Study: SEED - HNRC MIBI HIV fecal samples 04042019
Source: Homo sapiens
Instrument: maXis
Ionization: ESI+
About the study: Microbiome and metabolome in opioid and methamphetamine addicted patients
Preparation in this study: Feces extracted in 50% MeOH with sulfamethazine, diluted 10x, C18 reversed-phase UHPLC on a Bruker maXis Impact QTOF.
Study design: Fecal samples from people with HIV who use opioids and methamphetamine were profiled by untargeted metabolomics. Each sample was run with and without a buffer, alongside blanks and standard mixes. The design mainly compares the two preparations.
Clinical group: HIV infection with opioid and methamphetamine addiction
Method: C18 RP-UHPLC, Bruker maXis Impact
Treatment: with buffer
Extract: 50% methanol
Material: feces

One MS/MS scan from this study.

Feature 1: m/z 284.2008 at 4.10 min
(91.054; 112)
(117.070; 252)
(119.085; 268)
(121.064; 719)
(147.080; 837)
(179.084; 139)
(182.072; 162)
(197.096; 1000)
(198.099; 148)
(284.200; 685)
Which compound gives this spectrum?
The ion is C19H26NO+. Estimated probability 1.00.
Peaks: m/z 91.054 C7H7+; m/z 117.070 C9H9+; m/z 119.085 C9H11+; m/z 121.064 C8H9O+; m/z 147.080 C10H11O+; m/z 182.072 C13H10O+•; m/z 197.096 C14H13O+ loss of C5H13N; m/z 284.200 C19H26NO+ (precursor)
